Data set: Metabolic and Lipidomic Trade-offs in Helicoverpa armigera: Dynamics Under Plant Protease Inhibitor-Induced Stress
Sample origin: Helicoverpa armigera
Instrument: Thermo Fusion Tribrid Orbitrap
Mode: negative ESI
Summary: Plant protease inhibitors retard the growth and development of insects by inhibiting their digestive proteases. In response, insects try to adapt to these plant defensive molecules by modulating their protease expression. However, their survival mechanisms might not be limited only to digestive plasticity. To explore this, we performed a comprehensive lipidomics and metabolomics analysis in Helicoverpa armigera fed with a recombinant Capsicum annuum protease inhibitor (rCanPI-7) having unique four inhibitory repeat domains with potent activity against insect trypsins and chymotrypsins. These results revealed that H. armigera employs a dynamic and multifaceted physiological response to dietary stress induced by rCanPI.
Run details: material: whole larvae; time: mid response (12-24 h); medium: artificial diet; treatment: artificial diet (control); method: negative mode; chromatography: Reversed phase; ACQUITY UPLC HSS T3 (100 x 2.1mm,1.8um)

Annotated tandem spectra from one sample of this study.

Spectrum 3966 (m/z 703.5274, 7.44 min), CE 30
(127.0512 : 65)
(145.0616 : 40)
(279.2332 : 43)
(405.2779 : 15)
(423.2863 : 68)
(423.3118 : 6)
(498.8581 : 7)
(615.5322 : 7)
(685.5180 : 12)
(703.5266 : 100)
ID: Assigned ions: 423.2863 C23H39N2O5-, 279.2332 C18H31O2-, 127.0512 C5H7N2O2-. Best ion formula, uncertain: C41H71N2O7-.

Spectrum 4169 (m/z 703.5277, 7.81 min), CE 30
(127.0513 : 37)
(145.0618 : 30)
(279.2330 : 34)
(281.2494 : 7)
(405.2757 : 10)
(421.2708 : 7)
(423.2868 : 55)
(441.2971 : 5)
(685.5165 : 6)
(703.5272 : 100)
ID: Main product ions: 423.2868 C23H39N2O5-, 127.0513 C5H7N2O2-. Best ion formula, uncertain: C41H71N2O7-.

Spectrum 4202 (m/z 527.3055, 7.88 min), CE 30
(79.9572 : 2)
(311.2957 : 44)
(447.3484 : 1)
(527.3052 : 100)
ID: C28H47O7S-; most likely C28H48O7S as [M-H]-. No structure assigned.

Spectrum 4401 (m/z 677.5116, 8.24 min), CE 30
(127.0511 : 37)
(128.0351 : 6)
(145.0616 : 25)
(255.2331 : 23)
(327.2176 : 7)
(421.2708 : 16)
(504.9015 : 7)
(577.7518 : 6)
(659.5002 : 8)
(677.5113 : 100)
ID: Fragments: 255.2331 C16H31O2-, 145.0616 C5H9N2O3-, 127.0511 C5H7N2O2-. Best ion formula, uncertain: C39H69N2O7-.

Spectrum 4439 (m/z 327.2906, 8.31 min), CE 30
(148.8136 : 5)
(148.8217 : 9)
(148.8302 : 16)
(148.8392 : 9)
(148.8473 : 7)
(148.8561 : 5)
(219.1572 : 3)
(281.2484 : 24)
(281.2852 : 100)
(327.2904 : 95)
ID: Composition C20H39O3-; not identified further.

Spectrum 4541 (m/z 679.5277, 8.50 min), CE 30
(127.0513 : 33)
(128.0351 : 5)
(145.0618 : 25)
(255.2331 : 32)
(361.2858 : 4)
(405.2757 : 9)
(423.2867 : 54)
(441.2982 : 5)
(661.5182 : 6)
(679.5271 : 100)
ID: Composition C39H71N2O7-; not identified further.

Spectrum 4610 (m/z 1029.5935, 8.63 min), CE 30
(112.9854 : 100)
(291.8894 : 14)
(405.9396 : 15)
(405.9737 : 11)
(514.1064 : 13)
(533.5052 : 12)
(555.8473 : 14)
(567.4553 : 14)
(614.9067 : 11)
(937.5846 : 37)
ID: Composition C58H84F3O12-; not identified further. Another ion of the same compound would help confirm this.

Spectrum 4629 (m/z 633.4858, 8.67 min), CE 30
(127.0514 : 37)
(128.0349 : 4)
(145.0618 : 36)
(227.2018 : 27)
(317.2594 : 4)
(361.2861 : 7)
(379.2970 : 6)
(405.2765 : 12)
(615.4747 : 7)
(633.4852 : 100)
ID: Composition C37H65N2O6-; not identified further.

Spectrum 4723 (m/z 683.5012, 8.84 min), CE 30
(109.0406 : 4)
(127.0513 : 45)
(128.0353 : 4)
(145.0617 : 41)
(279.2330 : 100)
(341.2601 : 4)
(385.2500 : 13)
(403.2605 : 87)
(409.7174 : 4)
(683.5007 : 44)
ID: Composition C41H67N2O6-; not identified further. Likely class: Carboxylic acids and derivatives.

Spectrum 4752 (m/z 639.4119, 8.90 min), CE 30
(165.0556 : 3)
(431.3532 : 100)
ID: Composition C35H59O10-; not identified further.

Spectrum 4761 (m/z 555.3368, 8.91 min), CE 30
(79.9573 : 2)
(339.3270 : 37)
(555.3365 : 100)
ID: C30H51O7S-; most likely C30H52O7S as [M-H]-. No structure assigned.

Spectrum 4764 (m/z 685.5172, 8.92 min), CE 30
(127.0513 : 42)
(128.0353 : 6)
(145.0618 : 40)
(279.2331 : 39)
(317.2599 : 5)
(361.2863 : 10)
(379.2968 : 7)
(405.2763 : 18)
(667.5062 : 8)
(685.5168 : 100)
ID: Fragments: 667.5062 C41H67N2O5-, 405.2763 C23H37N2O4-, 361.2863 C22H37N2O2-, 279.2331 C18H31O2-, 145.0618 C5H9N2O3-, 127.0513 C5H7N2O2-. Composition C41H69N2O6-; not identified further.

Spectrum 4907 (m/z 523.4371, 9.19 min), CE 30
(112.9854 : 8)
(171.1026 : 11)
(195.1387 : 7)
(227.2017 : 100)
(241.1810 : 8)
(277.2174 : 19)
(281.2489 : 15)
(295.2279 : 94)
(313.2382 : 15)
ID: Best ion formula, uncertain: C32H59O5-.

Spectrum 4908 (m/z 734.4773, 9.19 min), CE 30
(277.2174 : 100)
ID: phosphatidylethanolamine; PE 18:3_18:3; C41H70NO8P; [M-H]-.

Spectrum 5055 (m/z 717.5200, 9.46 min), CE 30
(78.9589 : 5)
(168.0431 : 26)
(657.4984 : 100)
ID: Peaks explained: 657.4984 C36H70N2O6P-, 168.0431 C4H11NO4P-, 78.9589 O3P-. Composition C38H74N2O8P-; not identified further.

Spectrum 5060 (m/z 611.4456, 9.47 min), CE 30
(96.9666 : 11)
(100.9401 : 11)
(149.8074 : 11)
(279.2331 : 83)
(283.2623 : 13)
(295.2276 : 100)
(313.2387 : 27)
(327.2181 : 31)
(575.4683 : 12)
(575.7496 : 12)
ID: C36H64ClO5-; most likely C36H64O5 as [M+Cl]-. No structure assigned. Another ion of the same compound would help confirm this.

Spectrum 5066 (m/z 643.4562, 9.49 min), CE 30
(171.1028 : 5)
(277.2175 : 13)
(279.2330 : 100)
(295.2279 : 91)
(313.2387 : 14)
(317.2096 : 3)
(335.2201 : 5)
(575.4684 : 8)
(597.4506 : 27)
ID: Composition C37H64NaO7-; not identified further. Another ion of the same compound would help confirm this.

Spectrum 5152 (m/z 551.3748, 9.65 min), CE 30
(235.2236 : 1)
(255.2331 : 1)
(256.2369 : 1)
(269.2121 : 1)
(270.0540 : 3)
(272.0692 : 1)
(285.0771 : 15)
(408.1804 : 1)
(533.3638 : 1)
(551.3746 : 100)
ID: Best ion formula, uncertain: C35H51O5-.

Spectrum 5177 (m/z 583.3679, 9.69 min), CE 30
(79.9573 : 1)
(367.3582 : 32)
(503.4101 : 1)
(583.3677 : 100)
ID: C32H55O7S-; most likely C32H56O7S as [M-H]-. No structure assigned.
Possible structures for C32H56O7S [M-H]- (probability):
- 0.11 CCCCCCCCCCCCCCCCCCCCCCCC(=O)OCCc1ccc(O)c(OS(=O)(=O)O)c1 (in silico)
- 0.03 CCCCCCCCCCCCCCCCCCCCCCCC(=O)OCCc1ccc(OS(=O)(=O)O)c(O)c1 (in silico)
- 0.86 not listed

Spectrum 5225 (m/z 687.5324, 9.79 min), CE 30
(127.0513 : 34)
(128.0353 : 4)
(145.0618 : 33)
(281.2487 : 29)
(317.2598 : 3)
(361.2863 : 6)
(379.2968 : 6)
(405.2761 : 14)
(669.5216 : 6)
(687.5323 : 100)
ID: Main product ions: 145.0618 C5H9N2O3-, 127.0513 C5H7N2O2-. Best ion formula, uncertain: C41H71N2O6-.

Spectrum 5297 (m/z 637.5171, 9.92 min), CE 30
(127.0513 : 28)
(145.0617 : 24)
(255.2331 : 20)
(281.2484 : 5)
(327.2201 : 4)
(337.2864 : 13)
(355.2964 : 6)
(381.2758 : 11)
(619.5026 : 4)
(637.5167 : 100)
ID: Composition C37H69N2O6-; not identified further.

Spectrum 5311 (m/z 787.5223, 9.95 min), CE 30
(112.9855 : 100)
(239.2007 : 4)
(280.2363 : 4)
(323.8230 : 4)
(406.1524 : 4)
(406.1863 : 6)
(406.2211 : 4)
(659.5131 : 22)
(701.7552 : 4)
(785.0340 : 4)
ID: Composition C39H77N2NaO10P-; not identified further. Another ion of the same compound would help confirm this.

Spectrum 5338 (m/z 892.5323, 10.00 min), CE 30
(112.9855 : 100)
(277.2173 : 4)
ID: Composition C46H80NNaO12P-; not identified further. Another ion of the same compound would help confirm this.

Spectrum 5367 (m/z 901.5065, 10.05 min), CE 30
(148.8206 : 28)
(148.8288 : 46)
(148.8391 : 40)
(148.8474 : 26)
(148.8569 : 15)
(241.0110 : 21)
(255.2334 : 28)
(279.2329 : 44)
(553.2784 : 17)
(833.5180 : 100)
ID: Composition C44H79NaO15P-; not identified further. Likely class: Glycerophospholipids. Another ion of the same compound would help confirm this.

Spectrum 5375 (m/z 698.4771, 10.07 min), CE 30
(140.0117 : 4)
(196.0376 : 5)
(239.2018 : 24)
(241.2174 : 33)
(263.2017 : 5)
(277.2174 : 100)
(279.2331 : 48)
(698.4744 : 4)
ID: Lipid: PE 33:3 (C38H70NO8P, [M-H]-).

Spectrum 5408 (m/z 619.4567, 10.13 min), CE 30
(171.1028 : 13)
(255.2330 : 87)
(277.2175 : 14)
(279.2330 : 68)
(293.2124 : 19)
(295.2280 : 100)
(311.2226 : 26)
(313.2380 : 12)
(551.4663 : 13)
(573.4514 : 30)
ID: Composition C35H64NaO7-; not identified further. Another ion of the same compound would help confirm this.

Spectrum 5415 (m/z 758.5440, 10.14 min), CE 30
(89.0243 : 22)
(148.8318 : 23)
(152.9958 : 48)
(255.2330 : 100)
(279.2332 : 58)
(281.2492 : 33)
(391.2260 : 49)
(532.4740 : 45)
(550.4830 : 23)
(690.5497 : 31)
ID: Composition C41H76NO11-; not identified further.

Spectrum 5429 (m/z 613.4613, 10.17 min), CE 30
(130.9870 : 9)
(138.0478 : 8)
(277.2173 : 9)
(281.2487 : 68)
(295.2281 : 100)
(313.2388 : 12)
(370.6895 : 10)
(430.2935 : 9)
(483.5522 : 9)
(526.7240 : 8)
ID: C36H66ClO5-; most likely C36H66O5 as [M+Cl]-. No structure assigned. Another ion of the same compound would help confirm this.

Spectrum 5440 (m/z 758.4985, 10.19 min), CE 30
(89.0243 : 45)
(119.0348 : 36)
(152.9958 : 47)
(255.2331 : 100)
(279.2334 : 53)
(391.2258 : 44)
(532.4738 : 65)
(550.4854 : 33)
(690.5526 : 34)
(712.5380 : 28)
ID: Composition C40H73NO10P-; not identified further. Likely class: Glycerophospholipids.

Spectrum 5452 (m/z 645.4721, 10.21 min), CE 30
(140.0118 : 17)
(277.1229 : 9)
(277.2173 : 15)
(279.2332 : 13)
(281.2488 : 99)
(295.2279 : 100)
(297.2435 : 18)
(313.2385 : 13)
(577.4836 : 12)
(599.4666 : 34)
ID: Composition C37H66NaO7-; not identified further. Another ion of the same compound would help confirm this.

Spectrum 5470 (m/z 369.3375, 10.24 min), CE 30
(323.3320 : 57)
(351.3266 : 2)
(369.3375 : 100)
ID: Composition C23H45O3-; not identified further.

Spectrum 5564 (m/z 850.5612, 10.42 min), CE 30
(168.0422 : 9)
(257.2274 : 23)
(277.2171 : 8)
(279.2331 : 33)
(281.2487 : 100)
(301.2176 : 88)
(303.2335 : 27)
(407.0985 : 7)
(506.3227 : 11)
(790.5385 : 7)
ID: Head-group and chain ions give phosphatidylcholine: PC 18:1_20:5, C46H80NO8P, [M+HCOO]-.

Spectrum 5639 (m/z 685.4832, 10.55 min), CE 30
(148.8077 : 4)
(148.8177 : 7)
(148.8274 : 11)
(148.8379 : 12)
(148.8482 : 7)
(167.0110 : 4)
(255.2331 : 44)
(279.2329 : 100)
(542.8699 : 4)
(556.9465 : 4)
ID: C38H70O8P-; most likely C38H71O8P as [M-H]-. No structure assigned. Likely class: Glycerophospholipids.
Possible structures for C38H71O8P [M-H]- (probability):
- 0.30 CCCCCC=CCC=CCCCCCCCC(=O)OC(COC(=O)CCCCCCCCCCCCCCC)COP(=O)(O)OC
- 0.03 CCCCCCCC=CCCCCCCCC(=O)OCC(COP(=O)(O)OC)OC(=O)CCCCCCCC=CCCCCCCC
- 0.03 CCCCC=CCC=CCCCCCCCC(=O)OC(COC(=O)CCCCCCCCCCCCCCC)COP(=O)(O)OCC
- 0.64 not listed

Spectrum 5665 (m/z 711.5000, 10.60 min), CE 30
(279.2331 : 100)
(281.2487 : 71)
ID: Main product ions: 281.2487 C18H33O2-, 279.2331 C18H31O2-. C40H72O8P-; most likely C40H73O8P as [M-H]-. No structure assigned.
Possible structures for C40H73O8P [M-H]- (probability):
- 0.10 CCCCCC=CCC=CCCCCCCCC(=O)OCC(COP(=O)(O)OC)OC(=O)CCCCCCCC=CCCCCCCCC (in silico)
- 0.04 CCCCCC=CCC=CCCCCCCCCCC(=O)OC(COC(=O)CCCCCCCC=CCCCCCC)COP(=O)(O)OC
- 0.03 CCCCCC=CCC=CCCCCCCCC(=O)OC(COC(=O)CCCCCCCC=CCCCCCCC)COP(=O)(O)OCC
- 0.83 not listed

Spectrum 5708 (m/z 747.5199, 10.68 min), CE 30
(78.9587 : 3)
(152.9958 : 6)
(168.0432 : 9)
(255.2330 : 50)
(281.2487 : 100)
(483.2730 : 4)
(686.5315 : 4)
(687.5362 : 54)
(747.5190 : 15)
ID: Main product ions: 281.2487 C18H33O2-, 255.2330 C16H31O2-, 152.9958 C3H6O5P-. Lipid: PG 16:0_18:1 (C40H77O10P, [M-H]-).

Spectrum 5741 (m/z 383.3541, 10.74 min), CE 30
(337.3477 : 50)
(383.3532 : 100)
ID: Composition C24H47O3-; not identified further. Likely class: Fatty Acyls.

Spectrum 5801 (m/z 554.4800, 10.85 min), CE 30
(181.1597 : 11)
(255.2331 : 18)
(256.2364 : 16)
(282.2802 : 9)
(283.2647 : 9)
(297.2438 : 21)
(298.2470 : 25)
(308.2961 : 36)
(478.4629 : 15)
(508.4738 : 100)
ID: Composition C33H64NO5-; not identified further.

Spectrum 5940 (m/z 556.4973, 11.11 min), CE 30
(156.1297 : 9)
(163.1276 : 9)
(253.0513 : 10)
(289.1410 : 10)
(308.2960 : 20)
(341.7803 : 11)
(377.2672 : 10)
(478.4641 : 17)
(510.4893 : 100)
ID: Composition C33H66NO5-; not identified further.
